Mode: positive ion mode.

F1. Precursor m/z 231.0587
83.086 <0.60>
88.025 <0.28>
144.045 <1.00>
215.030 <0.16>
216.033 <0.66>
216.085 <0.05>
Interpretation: Ion formula probably C12H11N2OS+. RT 1124 s.
Peaks: 144.045: C9H6NO+ (loss of C3H5NS)

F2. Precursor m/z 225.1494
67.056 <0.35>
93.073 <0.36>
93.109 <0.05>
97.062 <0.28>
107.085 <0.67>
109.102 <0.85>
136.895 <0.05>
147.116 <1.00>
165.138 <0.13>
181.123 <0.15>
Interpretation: The ion is C13H21O3+. RT 1147 s.
Peaks: 107.085: C8H11+ (loss of C5H10O3); 109.102: C8H13+ (loss of C5H8O3); 147.116: C11H15+ (loss of C2H6O3); 181.123: C11H17O2+ (loss of C2H4O)
Candidates for C13H20O3 [M+H]+, with the chance of each: CC12CCC3(O1)C(=CCCC3(C)CO)CO2 (in silico), p=0.12; COC(=O)C12CCC3C(C)CC1(O)C3CC2, p=0.11; something else, p=0.77

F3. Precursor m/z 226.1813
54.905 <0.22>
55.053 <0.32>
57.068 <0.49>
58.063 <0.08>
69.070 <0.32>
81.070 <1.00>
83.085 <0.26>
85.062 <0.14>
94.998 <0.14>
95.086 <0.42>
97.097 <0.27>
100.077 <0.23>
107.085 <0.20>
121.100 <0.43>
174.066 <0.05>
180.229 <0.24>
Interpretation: The ion is C13H24NO2+. RT 1194 s.
Peaks: 55.053: C4H7+ (loss of C9H17NO2); 57.068: C4H9+ (loss of C9H15NO2); 58.063: C3H8N+ (loss of C10H16O2); 69.070: C5H9+ (loss of C8H15NO2); 81.070: C6H9+ (loss of C7H15NO2); 83.085: C6H11+ (loss of C7H13NO2); 95.086: C7H11+ (loss of C6H13NO2); 100.077: C5H10NO+ (loss of C8H14O); 107.085: C8H11+ (loss of C5H13NO2); 121.100: C9H13+ (loss of C4H11NO2)

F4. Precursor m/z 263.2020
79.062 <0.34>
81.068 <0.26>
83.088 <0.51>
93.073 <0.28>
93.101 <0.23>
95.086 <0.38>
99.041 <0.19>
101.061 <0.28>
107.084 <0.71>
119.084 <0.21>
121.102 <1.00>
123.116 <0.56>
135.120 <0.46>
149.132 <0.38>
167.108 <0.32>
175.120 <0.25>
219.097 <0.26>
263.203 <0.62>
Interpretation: The ion is C17H27O2+. RT 1516 s.
Peaks: 81.068: C6H9+ (loss of C11H18O2); 95.086: C7H11+ (loss of C10H16O2); 101.061: C5H9O2+ (loss of C12H18); 107.084: C8H11+ (loss of C9H16O2); 119.084: C9H11+ (loss of C8H16O2); 121.102: C9H13+ (loss of C8H14O2); 123.116: C9H15+ (loss of C8H12O2); 149.132: C11H17+ (loss of C6H10O2); 167.108: C10H15O2+ (loss of C7H12); 263.203: C17H27O2+ precursor

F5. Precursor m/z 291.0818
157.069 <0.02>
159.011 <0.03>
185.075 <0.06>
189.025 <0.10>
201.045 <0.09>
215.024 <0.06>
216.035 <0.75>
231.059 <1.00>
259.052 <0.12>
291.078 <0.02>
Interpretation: Ion C14H15N2O3S+, likely [M+H]+ of C14H14N2O3S; structure open. RT 1127 s.
Peaks: 231.059: C12H11N2OS+ (loss of C2H4O2); 259.052: C13H11N2O2S+ (loss of CH4O); 291.078: C14H15N2O3S+ precursor

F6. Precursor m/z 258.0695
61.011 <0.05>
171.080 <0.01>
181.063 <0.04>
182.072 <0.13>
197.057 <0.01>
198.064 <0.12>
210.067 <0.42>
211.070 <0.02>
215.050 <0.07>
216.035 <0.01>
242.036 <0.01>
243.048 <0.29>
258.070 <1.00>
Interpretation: Ion C13H12N3OS+, likely [M+H]+ of C13H11N3OS; structure open. RT 1344 s.
Peaks: 61.011: C2H5S+ (loss of C11H7N3O); 182.072: C11H8N3+ (loss of C2H4OS); 198.064: C11H8N3O+ (loss of C2H4S); 210.067: C12H8N3O+ (loss of CH4S); 258.070: C13H12N3OS+ precursor

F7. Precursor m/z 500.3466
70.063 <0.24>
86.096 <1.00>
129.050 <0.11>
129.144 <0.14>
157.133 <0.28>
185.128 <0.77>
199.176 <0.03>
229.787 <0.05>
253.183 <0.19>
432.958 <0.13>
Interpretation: Ion C24H46N5O6+, likely [M+H]+ of C24H45N5O6; structure open. RT 1110 s.
Peaks: 70.063: C4H8N+; 86.096: C5H12N+; 157.133: C8H17N2O+; 185.128: C9H17N2O2+

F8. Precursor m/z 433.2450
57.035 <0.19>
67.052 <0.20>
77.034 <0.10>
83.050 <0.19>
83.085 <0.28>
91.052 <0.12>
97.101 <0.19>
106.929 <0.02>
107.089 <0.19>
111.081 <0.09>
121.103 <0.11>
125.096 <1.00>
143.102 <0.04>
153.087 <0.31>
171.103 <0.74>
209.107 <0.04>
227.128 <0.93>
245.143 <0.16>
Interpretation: Ion formula probably C21H37O9+. RT 1321 s.
Peaks: 57.035: C3H5O+; 67.052: C5H7+; 83.050: C5H7O+; 83.085: C6H11+; 97.101: C7H13+; 111.081: C7H11O+; 125.096: C8H13O+; 227.128: C12H19O4+

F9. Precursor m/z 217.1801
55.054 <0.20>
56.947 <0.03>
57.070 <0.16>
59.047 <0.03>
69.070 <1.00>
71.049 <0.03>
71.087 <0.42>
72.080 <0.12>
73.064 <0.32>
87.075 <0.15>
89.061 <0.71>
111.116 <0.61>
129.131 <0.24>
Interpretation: Ion C12H25O3+, likely [M+H]+ of C12H24O3; structure open. RT 1494 s.
Peaks: 55.054: C4H7+ (loss of C8H18O3); 57.070: C4H9+ (loss of C8H16O3); 69.070: C5H9+ (loss of C7H16O3); 71.087: C5H11+ (loss of C7H14O3); 73.064: C4H9O+ (loss of C8H16O2); 111.116: C8H15+ (loss of C4H10O3)
Candidates for C12H24O3 [M+H]+, with the chance of each: CC(C)C(=O)OCC(C)(C)C(O)C(C)C, p=0.28; (1-hydroxy-2,2,4-trimethylpentan-3-yl) 2-methylpropanoate, CC(C)C(=O)OC(C(C)C)C(C)(C)CO, p=0.07; 3-hydroxy-2,4,4-trimethylpentyl 2-methylpropanoate, CC(C)C(=O)OCC(C)C(O)C(C)(C)C, p=0.03; CC(C)C(=O)OC(C(C)CO)C(C)(C)C, p=0.03; something else, p=0.59

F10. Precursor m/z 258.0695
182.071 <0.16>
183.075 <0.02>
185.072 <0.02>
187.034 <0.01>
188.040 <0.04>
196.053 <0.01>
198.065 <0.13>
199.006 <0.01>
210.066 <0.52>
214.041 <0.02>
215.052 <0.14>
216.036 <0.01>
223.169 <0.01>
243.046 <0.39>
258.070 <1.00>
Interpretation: Ion C13H12N3OS+, likely [M+H]+ of C13H11N3OS; structure open. RT 1384 s.
Peaks: 182.071: C11H8N3+ (loss of C2H4OS); 198.065: C11H8N3O+ (loss of C2H4S); 210.066: C12H8N3O+ (loss of CH4S); 214.041: C11H8N3S+ (loss of C2H4O); 258.070: C13H12N3OS+ precursor

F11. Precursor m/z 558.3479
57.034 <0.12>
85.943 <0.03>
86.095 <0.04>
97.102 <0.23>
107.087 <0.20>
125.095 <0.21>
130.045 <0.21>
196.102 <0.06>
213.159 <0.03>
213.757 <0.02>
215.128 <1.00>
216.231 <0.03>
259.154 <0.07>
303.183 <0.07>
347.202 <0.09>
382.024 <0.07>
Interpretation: The ion is C25H52NO12+. This ion alone may not settle the call. RT 1112 s.
Peaks: 57.034: C3H5O+; 97.102: C7H13+; 107.087: C8H11+; 125.095: C8H13O+; 215.128: C11H19O4+; 259.154: C13H23O5+

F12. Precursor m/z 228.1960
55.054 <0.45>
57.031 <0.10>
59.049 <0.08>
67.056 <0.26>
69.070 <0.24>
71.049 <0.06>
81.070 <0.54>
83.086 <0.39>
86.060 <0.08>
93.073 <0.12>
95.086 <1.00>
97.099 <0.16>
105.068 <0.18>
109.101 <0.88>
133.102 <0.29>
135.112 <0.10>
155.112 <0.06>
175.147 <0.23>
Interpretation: The ion is C13H26NO2+. RT 1336 s.
Peaks: 55.054: C4H7+ (loss of C9H19NO2); 59.049: C3H7O+ (loss of C10H19NO); 69.070: C5H9+ (loss of C8H17NO2); 71.049: C4H7O+ (loss of C9H19NO); 81.070: C6H9+ (loss of C7H17NO2); 83.086: C6H11+ (loss of C7H15NO2); 86.060: C4H8NO+ (loss of C9H18O); 95.086: C7H11+ (loss of C6H15NO2); 97.099: C7H13+ (loss of C6H13NO2); 105.068: C8H9+ (loss of C5H17NO2); 109.101: C8H13+ (loss of C5H13NO2); 133.102: C10H13+ (loss of C3H13NO2); 175.147: C13H19+ (loss of 2 H2O + NH3)

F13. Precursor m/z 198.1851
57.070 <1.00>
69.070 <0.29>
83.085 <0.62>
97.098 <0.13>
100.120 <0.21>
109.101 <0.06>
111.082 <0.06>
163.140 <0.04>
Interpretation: The ion is C12H24NO+. RT 1204 s.
Peaks: 57.070: C4H9+ (loss of C8H15NO); 69.070: C5H9+ (loss of C7H15NO); 83.085: C6H11+ (loss of C6H13NO); 109.101: C8H13+ (loss of C4H11NO); 111.082: C7H11O+ (loss of C5H13N)

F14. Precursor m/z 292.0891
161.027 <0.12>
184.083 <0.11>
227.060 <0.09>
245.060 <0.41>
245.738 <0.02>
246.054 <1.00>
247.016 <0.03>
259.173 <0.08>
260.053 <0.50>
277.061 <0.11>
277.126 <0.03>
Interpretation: Not annotated. RT 1043 s.

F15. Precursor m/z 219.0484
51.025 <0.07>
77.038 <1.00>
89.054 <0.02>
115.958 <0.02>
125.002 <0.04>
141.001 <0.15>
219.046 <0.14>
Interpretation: Diphenylsulfone, O=S(=O)(c1ccccc1)c1ccccc1 or a close isomer (C12H10O2S, [M+H]+). RT 1255 s.
Peaks: 77.038: C6H5+ (loss of C6H6O2S); 141.001: C6H5O2S+ (loss of C6H6); 219.046: C12H11O2S+ precursor
Candidates for C12H10O2S [M+H]+, with the chance of each: Diphenylsulfone, O=S(=O)(c1ccccc1)c1ccccc1, p=0.46; something else, p=0.54

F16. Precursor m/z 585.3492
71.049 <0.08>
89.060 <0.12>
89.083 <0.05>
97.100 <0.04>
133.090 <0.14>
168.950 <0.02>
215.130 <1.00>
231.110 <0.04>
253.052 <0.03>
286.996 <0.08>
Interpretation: The ion is C27H53O13+. RT 1129 s.
Peaks: 71.049: C4H7O+; 89.060: C4H9O2+; 215.130: C11H19O4+

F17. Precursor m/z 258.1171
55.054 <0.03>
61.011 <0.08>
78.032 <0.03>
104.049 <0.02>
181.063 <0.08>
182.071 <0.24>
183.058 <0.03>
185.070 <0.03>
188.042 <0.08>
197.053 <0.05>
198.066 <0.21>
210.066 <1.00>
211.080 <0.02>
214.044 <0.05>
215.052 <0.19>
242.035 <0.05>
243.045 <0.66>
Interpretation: Not annotated. RT 1376 s.

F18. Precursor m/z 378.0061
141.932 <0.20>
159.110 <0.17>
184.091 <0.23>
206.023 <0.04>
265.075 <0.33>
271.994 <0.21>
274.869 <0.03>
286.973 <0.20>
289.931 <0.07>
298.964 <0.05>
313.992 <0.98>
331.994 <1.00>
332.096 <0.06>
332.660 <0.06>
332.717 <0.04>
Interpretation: No annotation. RT 1242 s.

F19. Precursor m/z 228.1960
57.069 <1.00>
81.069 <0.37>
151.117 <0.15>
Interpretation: The ion is C13H26NO2+. RT 1387 s.
Peaks: 57.069: C4H9+ (loss of C9H17NO2); 81.069: C6H9+ (loss of C7H17NO2)

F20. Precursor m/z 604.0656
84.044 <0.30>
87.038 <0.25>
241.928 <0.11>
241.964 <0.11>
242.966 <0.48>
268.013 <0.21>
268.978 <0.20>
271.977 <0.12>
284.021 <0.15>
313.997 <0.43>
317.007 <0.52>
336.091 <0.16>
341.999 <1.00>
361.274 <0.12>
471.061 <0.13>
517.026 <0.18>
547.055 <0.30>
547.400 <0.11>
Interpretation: No confident match or formula. RT 1031 s.

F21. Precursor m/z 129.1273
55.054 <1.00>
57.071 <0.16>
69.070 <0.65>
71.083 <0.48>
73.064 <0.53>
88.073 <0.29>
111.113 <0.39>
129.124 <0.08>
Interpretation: The ion is C8H17O+. RT 1497 s.
Peaks: 55.054: C4H7+ (loss of C4H10O); 57.071: C4H9+ (loss of C4H8O); 69.070: C5H9+ (loss of C3H8O); 73.064: C4H9O+ (loss of C4H8)

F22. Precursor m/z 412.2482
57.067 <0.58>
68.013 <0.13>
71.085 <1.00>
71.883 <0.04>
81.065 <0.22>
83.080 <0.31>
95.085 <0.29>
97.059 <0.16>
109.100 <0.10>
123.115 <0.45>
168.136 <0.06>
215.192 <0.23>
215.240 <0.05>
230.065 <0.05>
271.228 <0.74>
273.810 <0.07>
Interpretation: [M+H]+ of LPE 13:0, C18H38NO7P (rule-based lipid annotation). RT 1483 s.
Peaks: 68.013: C3H2NO+; 71.085: C5H11+; 95.085: C7H11+; 109.100: C8H13+; 123.115: C9H15+; 168.136: C10H18NO+; 271.228: C16H31O3+ (loss of C2H8NO4P)

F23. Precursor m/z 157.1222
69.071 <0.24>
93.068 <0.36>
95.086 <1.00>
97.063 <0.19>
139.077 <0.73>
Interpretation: Ion C9H17O2+, likely [M+H]+ of C9H16O2; structure open. RT 1263 s.
Peaks: 69.071: C5H9+ (loss of C4H8O2); 93.068: C7H9+ (loss of C2H8O2); 95.086: C7H11+ (loss of C2H6O2); 97.063: C6H9O+ (loss of C3H8O)
Candidates for C9H16O2 [M+H]+, with the chance of each: Allyl hexanoate, C=CCOC(=O)CCCCC, p=0.34; Hept-trans-2-en-1-yl acetate, CCCCC=CCOC(C)=O, p=0.06; something else, p=0.60

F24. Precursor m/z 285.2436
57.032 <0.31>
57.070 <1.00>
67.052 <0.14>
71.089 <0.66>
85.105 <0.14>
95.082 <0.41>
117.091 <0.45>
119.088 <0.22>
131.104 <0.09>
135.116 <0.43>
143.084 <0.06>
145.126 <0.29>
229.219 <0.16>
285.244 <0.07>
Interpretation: The ion is C17H33O3+. RT 1521 s.
Peaks: 57.032: C3H5O+; 57.070: C4H9+; 117.091: C6H13O2+ (loss of C11H20O); 135.116: C10H15+ (loss of C7H18O3); 285.244: C17H33O3+ precursor

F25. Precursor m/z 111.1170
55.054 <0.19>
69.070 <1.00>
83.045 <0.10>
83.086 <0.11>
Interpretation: The ion is C8H15+. RT 1509 s.
Peaks: 55.054: C4H7+ (loss of C4H8); 69.070: C5H9+ (loss of C3H6); 83.086: C6H11+ (loss of C2H4)

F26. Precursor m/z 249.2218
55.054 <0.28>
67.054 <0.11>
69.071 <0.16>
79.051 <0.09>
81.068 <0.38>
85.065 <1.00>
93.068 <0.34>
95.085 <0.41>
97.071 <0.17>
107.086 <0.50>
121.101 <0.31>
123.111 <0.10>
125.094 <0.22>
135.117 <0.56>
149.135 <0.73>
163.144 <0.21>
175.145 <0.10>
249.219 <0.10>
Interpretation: Ion C17H29O+, likely [M+H]+ of C17H28O; structure open. RT 1527 s.
Peaks: 55.054: C4H7+ (loss of C13H22O); 67.054: C5H7+ (loss of C12H22O); 69.071: C5H9+ (loss of C12H20O); 85.065: C5H9O+ (loss of C12H20); 93.068: C7H9+ (loss of C10H20O); 95.085: C7H11+ (loss of C10H18O); 107.086: C8H11+ (loss of C9H18O); 121.101: C9H13+ (loss of C8H16O); 125.094: C8H13O+ (loss of C9H16); 135.117: C10H15+ (loss of C7H14O); 249.219: C17H29O+ precursor

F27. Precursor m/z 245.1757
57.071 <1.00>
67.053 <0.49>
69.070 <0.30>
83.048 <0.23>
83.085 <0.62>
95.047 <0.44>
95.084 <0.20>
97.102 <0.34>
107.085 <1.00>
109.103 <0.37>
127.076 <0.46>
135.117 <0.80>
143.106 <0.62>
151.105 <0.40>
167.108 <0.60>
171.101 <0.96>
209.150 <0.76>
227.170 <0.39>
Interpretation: Ion C13H25O4+, likely [M+H]+ of C13H24O4; structure open. RT 1191 s.
Peaks: 57.071: C4H9+ (loss of C9H16O4); 67.053: C5H7+ (loss of C8H18O4); 69.070: C5H9+ (loss of C8H16O4); 83.048: C5H7O+ (loss of C8H18O3); 83.085: C6H11+ (loss of C7H14O4); 95.084: C7H11+ (loss of C6H14O4); 97.102: C7H13+ (loss of C6H12O4); 107.085: C8H11+ (loss of C5H14O4); 109.103: C8H13+ (loss of C5H12O4); 127.076: C7H11O2+ (loss of C6H14O2); 135.117: C10H15+ (loss of C3H10O4); 143.106: C8H15O2+ (loss of C5H10O2); 167.108: C10H15O2+ (loss of C3H10O2); 171.101: C9H15O3+ (loss of C4H10O)

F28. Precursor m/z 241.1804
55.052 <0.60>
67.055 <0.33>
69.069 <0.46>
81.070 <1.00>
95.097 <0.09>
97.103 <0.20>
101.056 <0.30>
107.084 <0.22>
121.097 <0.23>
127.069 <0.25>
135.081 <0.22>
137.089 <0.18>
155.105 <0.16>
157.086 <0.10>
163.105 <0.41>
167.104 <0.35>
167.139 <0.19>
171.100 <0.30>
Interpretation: The ion is C14H25O3+. RT 1366 s.
Peaks: 67.055: C5H7+ (loss of C9H18O3); 69.069: C5H9+ (loss of C9H16O3); 81.070: C6H9+ (loss of C8H16O3); 97.103: C7H13+ (loss of C7H12O3); 107.084: C8H11+ (loss of C6H14O3); 155.105: C9H15O2+ (loss of C5H10O); 157.086: C8H13O3+ (loss of C6H12); 171.100: C9H15O3+ (loss of C5H10)

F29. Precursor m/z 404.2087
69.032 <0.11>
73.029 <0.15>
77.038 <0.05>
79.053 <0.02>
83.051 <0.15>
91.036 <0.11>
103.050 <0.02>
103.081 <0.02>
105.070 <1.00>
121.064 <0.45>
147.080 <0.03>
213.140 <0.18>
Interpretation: Ion C22H30NO6+, likely [M+NH4]+ of C22H26O6; structure open. RT 1441 s.
Peaks: 69.032: C4H5O+; 73.029: C3H5O2+; 77.038: C6H5+; 83.051: C5H7O+; 105.070: C8H9+; 121.064: C8H9O+
Candidates for C22H26O6 [M+NH4]+, with the chance of each: Cc1ccc(C2OC3COC(c4ccc(C)cc4)OC3C(C(O)CO)O2)cc1, p=0.43; Cc1ccc(C2OCC(C(O)C(O)C3COC(c4ccc(C)cc4)O3)O2)cc1, p=0.09; Cc1ccccc1C1OC2COC(c3ccccc3C)OC2C(C(O)CO)O1, p=0.04; Cc1ccc(C2OCC(C3OC(c4ccc(C)cc4)OC3C(O)CO)O2)cc1, p=0.03; something else, p=0.41

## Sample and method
Organism: Nocardia sp.
MS platform: 6530A Q-TOF LC/MS
Preparation in this study: Bacterial extracts at 300 ng/uL, 2 uL injection, reverse phase C18 LC, positive electrospray ionization on an Agilent 6530A Q-TOF.
Latitude and longitude as deposited: 26.59 N, 102.03 W
Strain: CC227C
Data set: Mexican Actinobacterial Isolates
Repository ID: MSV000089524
